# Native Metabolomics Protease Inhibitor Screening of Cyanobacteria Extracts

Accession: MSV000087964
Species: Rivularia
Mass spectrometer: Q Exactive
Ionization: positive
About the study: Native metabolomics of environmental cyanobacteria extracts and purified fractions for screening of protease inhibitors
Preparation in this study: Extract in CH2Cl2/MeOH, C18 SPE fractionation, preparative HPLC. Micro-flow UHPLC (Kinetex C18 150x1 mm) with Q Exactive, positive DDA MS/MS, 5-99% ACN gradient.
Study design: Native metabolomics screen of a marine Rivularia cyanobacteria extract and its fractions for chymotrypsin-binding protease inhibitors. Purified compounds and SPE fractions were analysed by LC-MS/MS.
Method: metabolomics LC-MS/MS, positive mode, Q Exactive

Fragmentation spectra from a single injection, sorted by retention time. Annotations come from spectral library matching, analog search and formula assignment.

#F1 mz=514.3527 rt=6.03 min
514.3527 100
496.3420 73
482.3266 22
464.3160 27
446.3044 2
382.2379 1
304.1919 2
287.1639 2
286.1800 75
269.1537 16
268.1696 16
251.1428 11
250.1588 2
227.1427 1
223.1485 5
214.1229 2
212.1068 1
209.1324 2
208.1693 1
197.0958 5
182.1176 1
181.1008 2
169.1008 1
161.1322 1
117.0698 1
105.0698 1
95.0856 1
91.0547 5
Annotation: Ion formula C31H48NO5+; adduct and structure open.
Assigned peaks: 91.0547 C7H7+; 197.0958 C14H13O+; 223.1485 C17H19+; 251.1428 C18H19O+; 268.1696 C18H22NO+; 269.1537 C18H21O2+; 286.1800 C18H24NO2+; 464.3160 C30H42NO3+ (loss of CH6O2); 482.3266 C30H44NO4+ (loss of CH4O); 496.3420 C31H46NO4+ (loss of H2O); 514.3527 precursor

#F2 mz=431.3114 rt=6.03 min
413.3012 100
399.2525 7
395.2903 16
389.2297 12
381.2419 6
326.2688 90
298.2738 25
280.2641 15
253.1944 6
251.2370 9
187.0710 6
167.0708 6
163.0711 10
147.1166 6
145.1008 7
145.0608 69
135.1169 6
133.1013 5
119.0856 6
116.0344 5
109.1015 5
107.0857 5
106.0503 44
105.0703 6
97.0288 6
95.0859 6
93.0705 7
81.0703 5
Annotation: Likely formula C22H42N2O6 ([M+H]+, ion C22H43N2O6+).
Assigned peaks: 81.0703 C6H9+; 93.0705 C7H9+; 95.0859 C7H11+; 97.0288 C5H5O2+; 105.0703 C8H9+; 106.0503 C3H8NO3+; 107.0857 C8H11+; 109.1015 C8H13+; 116.0344 C4H6NO3+; 119.0856 C9H11+; 133.1013 C10H13+; 135.1169 C10H15+; 145.0608 C5H9N2O3+; 145.1008 C11H13+; 147.1166 C11H15+; 163.0711 C5H11N2O4+; 167.0708 C9H11O3+; 187.0710 C7H11N2O4+; 251.2370 C17H31O+; 280.2641 C18H34NO+; 298.2738 C18H36NO2+; 326.2688 C19H36NO3+; 395.2903 C22H39N2O4+ (loss of 2 H2O); 413.3012 C22H41N2O5+ (loss of H2O)

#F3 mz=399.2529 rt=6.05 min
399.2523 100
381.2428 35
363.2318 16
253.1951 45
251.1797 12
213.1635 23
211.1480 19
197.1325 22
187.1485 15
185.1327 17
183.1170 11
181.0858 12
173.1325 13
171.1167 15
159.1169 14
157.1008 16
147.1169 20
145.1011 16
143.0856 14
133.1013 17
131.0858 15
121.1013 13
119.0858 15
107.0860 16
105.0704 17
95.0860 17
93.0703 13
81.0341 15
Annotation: Ion formula C25H35O4+; adduct and structure open.
Assigned peaks: 81.0341 C5H5O+; 93.0703 C7H9+; 95.0860 C7H11+; 105.0704 C8H9+; 107.0860 C8H11+; 119.0858 C9H11+; 121.1013 C9H13+; 131.0858 C10H11+; 133.1013 C10H13+; 143.0856 C11H11+; 145.1011 C11H13+; 147.1169 C11H15+; 157.1008 C12H13+; 159.1169 C12H15+; 171.1167 C13H15+; 173.1325 C13H17+; 181.0858 C10H13O3+; 183.1170 C14H15+; 185.1327 C14H17+; 187.1485 C14H19+; 197.1325 C15H17+; 211.1480 C16H19+; 213.1635 C16H21+; 251.1797 C19H23+; 253.1951 C19H25+; 363.2318 C25H31O2+ (loss of 2 H2O); 381.2428 C25H33O3+ (loss of H2O); 399.2523 precursor

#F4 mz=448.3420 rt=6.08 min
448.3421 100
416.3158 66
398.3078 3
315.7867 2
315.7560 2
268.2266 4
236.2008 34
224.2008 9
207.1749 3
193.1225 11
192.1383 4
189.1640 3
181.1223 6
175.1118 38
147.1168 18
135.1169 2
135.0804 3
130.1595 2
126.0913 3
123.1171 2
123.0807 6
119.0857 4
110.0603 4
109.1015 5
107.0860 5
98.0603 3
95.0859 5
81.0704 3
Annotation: Ion formula C27H46NO4+; adduct and structure open.
Assigned peaks: 81.0704 C6H9+; 95.0859 C7H11+; 98.0603 C5H8NO+; 107.0860 C8H11+; 109.1015 C8H13+; 110.0603 C6H8NO+; 119.0857 C9H11+; 123.0807 C8H11O+; 126.0913 C7H12NO+; 135.0804 C9H11O+; 147.1168 C11H15+; 175.1118 C12H15O+; 181.1223 C11H17O2+; 189.1640 C14H21+; 192.1383 C12H18NO+; 193.1225 C12H17O2+; 224.2008 C14H26NO+; 236.2008 C15H26NO+; 268.2266 C16H30NO2+; 398.3078 C26H40NO2+ (loss of CH6O2); 416.3158 C26H42NO3+ (loss of CH4O); 448.3421 precursor

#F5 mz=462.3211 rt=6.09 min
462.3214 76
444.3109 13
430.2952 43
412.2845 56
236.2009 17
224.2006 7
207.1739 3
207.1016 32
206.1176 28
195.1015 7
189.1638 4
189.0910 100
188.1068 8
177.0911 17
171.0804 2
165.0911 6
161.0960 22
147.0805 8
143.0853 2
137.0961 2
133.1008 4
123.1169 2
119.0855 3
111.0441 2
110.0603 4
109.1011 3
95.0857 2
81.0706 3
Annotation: Ion formula C27H44NO5+; adduct and structure open.
Assigned peaks: 110.0603 C6H8NO+; 133.1008 C10H13+; 147.0805 C10H11O+; 161.0960 C11H13O+; 165.0911 C10H13O2+; 177.0911 C11H13O2+; 188.1068 C12H14NO+; 189.0910 C12H13O2+; 189.1638 C14H21+; 195.1015 C11H15O3+; 206.1176 C12H16NO2+; 207.1016 C12H15O3+; 224.2006 C14H26NO+; 236.2009 C15H26NO+; 412.2845 C26H38NO3+ (loss of CH6O2); 430.2952 C26H40NO4+ (loss of CH4O); 444.3109 C27H42NO4+ (loss of H2O); 462.3214 precursor

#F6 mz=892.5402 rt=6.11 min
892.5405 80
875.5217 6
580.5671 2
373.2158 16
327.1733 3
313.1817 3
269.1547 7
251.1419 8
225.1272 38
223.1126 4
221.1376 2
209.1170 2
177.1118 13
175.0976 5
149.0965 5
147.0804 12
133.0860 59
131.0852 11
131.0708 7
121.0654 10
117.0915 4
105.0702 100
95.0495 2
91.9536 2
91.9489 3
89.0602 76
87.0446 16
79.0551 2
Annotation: Likely formula C48H74O14 ([M+NH4]+, ion C48H78NO14+). Likely class: Benzene and substituted derivatives.
Assigned peaks: 87.0446 C4H7O2+; 105.0702 C8H9+; 117.0915 C6H13O2+; 121.0654 C8H9O+; 131.0708 C6H11O3+; 131.0852 C10H11+; 147.0804 C10H11O+; 149.0965 C10H13O+; 175.0976 C8H15O4+; 223.1126 C16H15O+; 225.1272 C16H17O+; 269.1547 C18H21O2+; 373.2158 C26H29O2+; 875.5217 C48H75O14+ (loss of NH3); 892.5405 precursor
Structure candidates for C48H74O14 [M+NH4]+, most likely first: CC(c1ccccc1)c1ccc(OCCOCCOCCOCCOCCOCCOCCOCCOCCOCCOCCOCCOCCO)c(C(C)c2ccccc2)c1, p=0.30; other, p=0.70

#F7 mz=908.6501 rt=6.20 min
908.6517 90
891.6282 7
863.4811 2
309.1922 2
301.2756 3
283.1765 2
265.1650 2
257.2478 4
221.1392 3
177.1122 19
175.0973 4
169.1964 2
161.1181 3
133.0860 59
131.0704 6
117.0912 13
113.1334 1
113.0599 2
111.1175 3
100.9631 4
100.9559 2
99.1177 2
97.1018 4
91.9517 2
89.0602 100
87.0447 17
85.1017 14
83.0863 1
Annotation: Likely formula C44H90O17 ([M+NH4]+, ion C44H94NO17+). Likely class: Organooxygen compounds.
Assigned peaks: 85.1017 C6H13+; 87.0447 C4H7O2+; 89.0602 C4H9O2+; 97.1018 C7H13+; 117.0912 C6H13O2+; 131.0704 C6H11O3+; 133.0860 C6H13O3+; 177.1122 C8H17O4+; 257.2478 C16H33O2+; 891.6282 C44H91O17+ (loss of NH3); 908.6517 precursor
Structure candidates for C44H90O17 [M+NH4]+, most likely first: CCCCCCCCCCCCOCCOCCOCCOCCOCCOCCOCCOCCOCCOCCOCCOCCOCCOCCOCCOCCO, p=0.30; other, p=0.70

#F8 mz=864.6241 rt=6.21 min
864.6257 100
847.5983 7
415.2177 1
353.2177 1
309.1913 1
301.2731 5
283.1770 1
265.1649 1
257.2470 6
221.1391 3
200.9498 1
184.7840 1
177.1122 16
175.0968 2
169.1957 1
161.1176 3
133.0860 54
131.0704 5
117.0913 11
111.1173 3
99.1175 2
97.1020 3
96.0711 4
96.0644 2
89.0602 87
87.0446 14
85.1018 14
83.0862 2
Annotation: Likely formula C42H86O16 ([M+NH4]+, ion C42H90NO16+).
Assigned peaks: 85.1018 C6H13+; 87.0446 C4H7O2+; 89.0602 C4H9O2+; 117.0913 C6H13O2+; 131.0704 C6H11O3+; 133.0860 C6H13O3+; 177.1122 C8H17O4+; 257.2470 C16H33O2+; 301.2731 C18H37O3+; 847.5983 C42H87O16+ (loss of NH3); 864.6257 precursor
Structure candidates for C42H86O16 [M+NH4]+, most likely first: CCCCCCCCCCCCOCCOCCOCCOCCOCCOCCOCCOCCOCCOCCOCCOCCOCCOCCOCCO, p=0.30; other, p=0.70

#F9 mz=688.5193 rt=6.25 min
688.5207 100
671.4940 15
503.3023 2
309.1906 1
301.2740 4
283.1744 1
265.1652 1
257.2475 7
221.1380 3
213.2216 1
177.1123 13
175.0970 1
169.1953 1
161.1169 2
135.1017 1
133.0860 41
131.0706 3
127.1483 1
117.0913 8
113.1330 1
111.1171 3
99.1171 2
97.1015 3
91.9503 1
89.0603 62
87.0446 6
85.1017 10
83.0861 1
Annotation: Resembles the [M+NH4]+ spectrum of Polidocanol (CCCCCCCCCCCCOCCOCCOCCOCCOCCOCCOCCOCCOCCO, m/z 600.4681); the precursor differs by +C4H8O2. Ion C34H74NO12+, neutral C34H70O12. The formula is firmer than the structure.
Assigned peaks: 83.0861 C6H11+; 85.1017 C6H13+; 87.0446 C4H7O2+; 89.0603 C4H9O2+; 97.1015 C7H13+; 99.1171 C7H15+; 111.1171 C8H15+; 113.1330 C8H17+; 117.0913 C6H13O2+; 127.1483 C9H19+; 131.0706 C6H11O3+; 133.0860 C6H13O3+; 135.1017 C6H15O3+; 161.1169 C8H17O3+; 169.1953 C12H25+; 175.0970 C8H15O4+; 177.1123 C8H17O4+; 213.2216 C14H29O+; 221.1380 C10H21O5+; 257.2475 C16H33O2+; 265.1652 C12H25O6+; 301.2740 C18H37O3+; 309.1906 C14H29O7+; 671.4940 C34H71O12+ (loss of NH3); 688.5207 precursor

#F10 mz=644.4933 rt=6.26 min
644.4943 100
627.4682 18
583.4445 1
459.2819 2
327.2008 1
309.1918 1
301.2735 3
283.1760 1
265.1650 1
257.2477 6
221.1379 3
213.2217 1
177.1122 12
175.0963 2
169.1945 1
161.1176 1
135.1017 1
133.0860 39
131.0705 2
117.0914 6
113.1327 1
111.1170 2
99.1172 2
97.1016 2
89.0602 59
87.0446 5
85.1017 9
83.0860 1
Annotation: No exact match. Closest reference: Polidocanol, CCCCCCCCCCCCOCCOCCOCCOCCOCCOCCOCCOCCOCCO ([M+NH4]+ 600.4681), shifted by +44.0262 (+C2H4O). Ion C32H70NO11+, neutral C32H66O11. The link is tentative.
Assigned peaks: 83.0860 C6H11+; 85.1017 C6H13+; 87.0446 C4H7O2+; 89.0602 C4H9O2+; 97.1016 C7H13+; 99.1172 C7H15+; 111.1170 C8H15+; 113.1327 C8H17+; 117.0914 C6H13O2+; 131.0705 C6H11O3+; 133.0860 C6H13O3+; 135.1017 C6H15O3+; 161.1176 C8H17O3+; 175.0963 C8H15O4+; 177.1122 C8H17O4+; 213.2217 C14H29O+; 221.1379 C10H21O5+; 257.2477 C16H33O2+; 265.1650 C12H25O6+; 283.1760 C12H27O7+; 301.2735 C18H37O3+; 309.1918 C14H29O7+; 327.2008 C14H31O8+; 459.2819 C20H43O11+; 583.4445 C30H63O10+ (loss of C2H7NO); 627.4682 C32H67O11+ (loss of NH3); 644.4943 precursor

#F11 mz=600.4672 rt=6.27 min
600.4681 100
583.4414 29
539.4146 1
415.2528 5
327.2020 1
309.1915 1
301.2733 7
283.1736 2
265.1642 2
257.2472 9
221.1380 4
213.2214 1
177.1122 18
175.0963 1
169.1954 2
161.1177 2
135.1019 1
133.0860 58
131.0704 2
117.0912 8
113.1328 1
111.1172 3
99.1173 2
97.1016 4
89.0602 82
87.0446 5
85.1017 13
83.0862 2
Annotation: Putatively Polidocanol (C30H62O10, [M+NH4]+): CCCCCCCCCCCCOCCOCCOCCOCCOCCOCCOCCOCCOCCO Branching and double-bond position are not determined by this spectrum.
Assigned peaks: 83.0862 C6H11+; 85.1017 C6H13+; 87.0446 C4H7O2+; 89.0602 C4H9O2+; 97.1016 C7H13+; 99.1173 C7H15+; 111.1172 C8H15+; 113.1328 C8H17+; 117.0912 C6H13O2+; 131.0704 C6H11O3+; 133.0860 C6H13O3+; 135.1019 C6H15O3+; 161.1177 C8H17O3+; 169.1954 C12H25+; 175.0963 C8H15O4+; 177.1122 C8H17O4+; 213.2214 C14H29O+; 221.1380 C10H21O5+; 257.2472 C16H33O2+; 265.1642 C12H25O6+; 301.2733 C18H37O3+; 309.1915 C14H29O7+; 327.2020 C14H31O8+; 415.2528 C18H39O10+; 583.4414 C30H63O10+ (loss of NH3); 600.4681 precursor

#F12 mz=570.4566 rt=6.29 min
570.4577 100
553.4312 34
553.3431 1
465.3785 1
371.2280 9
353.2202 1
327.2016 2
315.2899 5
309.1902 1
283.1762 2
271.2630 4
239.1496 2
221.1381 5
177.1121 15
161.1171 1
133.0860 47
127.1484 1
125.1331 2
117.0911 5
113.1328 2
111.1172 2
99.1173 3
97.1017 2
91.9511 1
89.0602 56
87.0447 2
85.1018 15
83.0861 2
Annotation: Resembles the [M+NH4]+ spectrum of Polidocanol (CCCCCCCCCCCCOCCOCCOCCOCCOCCOCCOCCOCCOCCO, m/z 600.4681); the precursor differs by -CH2O. Formula C29H60O9, [M+NH4]+. The link is tentative.
Assigned peaks: 83.0861 C6H11+; 85.1018 C6H13+; 87.0447 C4H7O2+; 89.0602 C4H9O2+; 97.1017 C7H13+; 99.1173 C7H15+; 111.1172 C8H15+; 113.1328 C8H17+; 117.0911 C6H13O2+; 125.1331 C9H17+; 127.1484 C9H19+; 133.0860 C6H13O3+; 161.1171 C8H17O3+; 177.1121 C8H17O4+; 221.1381 C10H21O5+; 239.1496 C10H23O6+; 271.2630 C17H35O2+; 283.1762 C12H27O7+; 309.1902 C14H29O7+; 327.2016 C14H31O8+; 371.2280 C16H35O9+; 553.4312 C29H61O9+ (loss of NH3); 570.4577 precursor

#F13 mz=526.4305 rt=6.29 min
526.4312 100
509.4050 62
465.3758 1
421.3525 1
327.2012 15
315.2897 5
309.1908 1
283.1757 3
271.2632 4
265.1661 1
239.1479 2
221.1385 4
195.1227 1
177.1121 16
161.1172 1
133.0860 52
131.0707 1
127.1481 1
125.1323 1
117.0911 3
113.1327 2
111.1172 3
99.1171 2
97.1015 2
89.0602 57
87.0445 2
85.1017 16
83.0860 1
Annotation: Likely formula C27H56O8 ([M+NH4]+, ion C27H60NO8+). Likely class: Organooxygen compounds.
Assigned peaks: 85.1017 C6H13+; 111.1172 C8H15+; 117.0911 C6H13O2+; 271.2632 C17H35O2+; 283.1757 C12H27O7+; 327.2012 C14H31O8+; 509.4050 C27H57O8+ (loss of NH3); 526.4312 precursor
Structure candidates for C27H56O8 [M+NH4]+, most likely first: CCCCCCCCCCCCCOCCOCCOCCOCCOCCOCCOCCO, p=0.19; CCCCCCCCCCCC(C)OCCOCCOCCOCCOCCOCCOCCO (in silico), p=0.10; other, p=0.71

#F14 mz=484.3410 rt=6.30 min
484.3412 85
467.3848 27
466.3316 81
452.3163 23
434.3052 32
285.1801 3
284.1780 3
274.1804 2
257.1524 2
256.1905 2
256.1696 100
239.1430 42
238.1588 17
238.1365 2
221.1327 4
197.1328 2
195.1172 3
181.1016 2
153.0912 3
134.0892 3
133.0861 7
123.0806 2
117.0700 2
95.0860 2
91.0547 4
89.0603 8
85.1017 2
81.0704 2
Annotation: Ion formula C30H46NO4+; adduct and structure open.
Assigned peaks: 91.0547 C7H7+; 221.1327 C17H17+; 238.1588 C17H20N+; 239.1430 C17H19O+; 256.1696 C17H22NO+; 434.3052 C29H40NO2+ (loss of CH6O2); 452.3163 C29H42NO3+ (loss of CH4O); 466.3316 C30H44NO3+ (loss of H2O); 484.3412 precursor

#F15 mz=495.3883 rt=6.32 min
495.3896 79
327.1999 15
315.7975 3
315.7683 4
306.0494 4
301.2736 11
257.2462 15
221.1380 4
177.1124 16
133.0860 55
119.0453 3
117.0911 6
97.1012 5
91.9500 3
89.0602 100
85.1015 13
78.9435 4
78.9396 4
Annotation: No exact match. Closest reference: Laureth-5, CCCCCCCCCCCCOCCOCCOCCOCCOCCO ([M+H]+ 407.3367), shifted by +88.0524 (+C4H8O2). That gives C26H54O8 ([M+H]+). The formula is firmer than the structure.
Assigned peaks: 85.1015 C6H13+; 89.0602 C4H9O2+; 97.1012 C7H13+; 117.0911 C6H13O2+; 133.0860 C6H13O3+; 177.1124 C8H17O4+; 221.1380 C10H21O5+; 495.3896 precursor

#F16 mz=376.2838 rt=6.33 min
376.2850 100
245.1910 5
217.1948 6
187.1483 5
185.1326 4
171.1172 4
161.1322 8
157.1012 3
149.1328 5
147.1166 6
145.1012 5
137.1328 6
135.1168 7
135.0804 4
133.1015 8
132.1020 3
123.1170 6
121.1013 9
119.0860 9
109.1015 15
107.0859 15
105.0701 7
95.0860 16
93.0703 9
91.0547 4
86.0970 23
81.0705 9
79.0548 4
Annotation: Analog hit: FA 18:3 amide of leucine | [M+H]+ | delta -16.0313 | -CH4. Formula C23H37NO3, [M+H]+. The scaffold is a hypothesis.
Assigned peaks: 79.0548 C6H7+; 81.0705 C6H9+; 86.0970 C5H12N+; 91.0547 C7H7+; 93.0703 C7H9+; 95.0860 C7H11+; 105.0701 C8H9+; 107.0859 C8H11+; 109.1015 C8H13+; 119.0860 C9H11+; 121.1013 C9H13+; 132.1020 C6H14NO2+; 133.1015 C10H13+; 135.0804 C9H11O+; 135.1168 C10H15+; 145.1012 C11H13+; 147.1166 C11H15+; 149.1328 C11H17+; 157.1012 C12H13+; 161.1322 C12H17+; 171.1172 C13H15+; 185.1326 C14H17+; 187.1483 C14H19+; 217.1948 C16H25+; 245.1910 C17H25O+; 376.2850 precursor

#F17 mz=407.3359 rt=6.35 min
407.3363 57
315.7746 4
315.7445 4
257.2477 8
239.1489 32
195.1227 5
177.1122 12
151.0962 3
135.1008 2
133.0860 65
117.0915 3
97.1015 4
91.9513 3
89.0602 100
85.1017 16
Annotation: [M+H]+, C22H46O6, CCCCCCCCCCCCOCCOCCOCCOCCOCCO, Laureth-5 [level 2] Branching and double-bond position are not determined by this spectrum. Belongs to Organic oxygen compounds / Organooxygen compounds.
Assigned peaks: 85.1017 C6H13+; 97.1015 C7H13+; 117.0915 C6H13O2+; 151.0962 C6H15O4+; 195.1227 C8H19O5+; 239.1489 C10H23O6+; 407.3363 precursor

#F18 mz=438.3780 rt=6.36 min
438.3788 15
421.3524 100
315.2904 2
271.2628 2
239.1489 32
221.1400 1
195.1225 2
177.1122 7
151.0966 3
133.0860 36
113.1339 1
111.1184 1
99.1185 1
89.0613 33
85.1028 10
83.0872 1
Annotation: Likely formula C23H48O6 ([M+NH4]+, ion C23H52NO6+). Likely class: Organooxygen compounds.
Assigned peaks: 239.1489 C10H23O6+; 421.3524 C23H49O6+ (loss of NH3); 438.3788 precursor
Structure candidates for C23H48O6 [M+NH4]+, most likely first: 2-[2-[2-[2-(2-tridecoxyethoxy)ethoxy]ethoxy]ethoxy]ethanol, CCCCCCCCCCCCCOCCOCCOCCOCCOCCO, p=0.30; other, p=0.70

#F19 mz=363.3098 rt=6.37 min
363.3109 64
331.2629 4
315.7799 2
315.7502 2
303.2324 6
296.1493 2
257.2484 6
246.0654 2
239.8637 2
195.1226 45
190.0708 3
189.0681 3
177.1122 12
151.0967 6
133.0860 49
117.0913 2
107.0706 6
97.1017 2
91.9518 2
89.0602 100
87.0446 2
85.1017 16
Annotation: Ion formula C20H43O5+; adduct and structure open.
Assigned peaks: 85.1017 C6H13+; 107.0706 C4H11O3+; 151.0967 C6H15O4+; 195.1226 C8H19O5+; 257.2484 C16H33O2+; 363.3109 precursor

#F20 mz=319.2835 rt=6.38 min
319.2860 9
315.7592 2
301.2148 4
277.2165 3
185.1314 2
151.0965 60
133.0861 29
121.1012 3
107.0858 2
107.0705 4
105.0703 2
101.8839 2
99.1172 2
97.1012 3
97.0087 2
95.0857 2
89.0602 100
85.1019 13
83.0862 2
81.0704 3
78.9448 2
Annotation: C18H38O4, seen as [M+H]+. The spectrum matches Triethylene Glycol Monododecyl Ether, CCCCCCCCCCCCOCCOCCOCCO (MSI level 2). Branching and double-bond position are not determined by this spectrum.
Assigned peaks: 85.1019 C6H13+; 97.1012 C7H13+; 99.1172 C7H15+; 107.0705 C4H11O3+; 151.0965 C6H15O4+; 319.2860 precursor

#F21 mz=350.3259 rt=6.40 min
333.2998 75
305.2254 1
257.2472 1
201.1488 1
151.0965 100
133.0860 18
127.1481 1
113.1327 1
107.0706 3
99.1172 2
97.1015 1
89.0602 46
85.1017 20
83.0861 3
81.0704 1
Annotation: Likely formula C19H40O4 ([M+NH4]+, ion C19H44NO4+).
Assigned peaks: 85.1017 C6H13+; 151.0965 C6H15O4+; 333.2998 C19H41O4+ (loss of NH3)
Structure candidates for C19H40O4 [M+NH4]+, most likely first: 2-[2-(2-tridecoxyethoxy)ethoxy]ethanol, CCCCCCCCCCCCCOCCOCCOCCO, p=0.50; other, p=0.50

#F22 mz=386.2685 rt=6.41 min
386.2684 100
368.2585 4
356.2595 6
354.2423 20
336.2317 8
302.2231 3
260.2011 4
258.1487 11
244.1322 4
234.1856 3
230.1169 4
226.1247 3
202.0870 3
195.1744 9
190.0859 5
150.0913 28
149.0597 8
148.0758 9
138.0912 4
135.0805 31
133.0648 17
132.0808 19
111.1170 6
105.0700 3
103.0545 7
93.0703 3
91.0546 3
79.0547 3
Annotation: Ion formula C24H36NO3+; adduct and structure open.
Assigned peaks: 79.0547 C6H7+; 91.0546 C7H7+; 93.0703 C7H9+; 103.0545 C8H7+; 105.0700 C8H9+; 111.1170 C8H15+; 132.0808 C9H10N+; 133.0648 C9H9O+; 135.0805 C9H11O+; 138.0912 C8H12NO+; 148.0758 C9H10NO+; 149.0597 C9H9O2+; 150.0913 C9H12NO+; 190.0859 C11H12NO2+; 195.1744 C13H23O+; 202.0870 C12H12NO2+; 226.1247 C15H16NO+; 234.1856 C15H24NO+; 258.1487 C16H20NO2+; 260.2011 C17H26NO+; 336.2317 C23H30NO+ (loss of CH6O2); 354.2423 C23H32NO2+ (loss of CH4O); 356.2595 C23H34NO2+ (loss of CH2O); 368.2585 C24H34NO2+ (loss of H2O); 386.2684 precursor
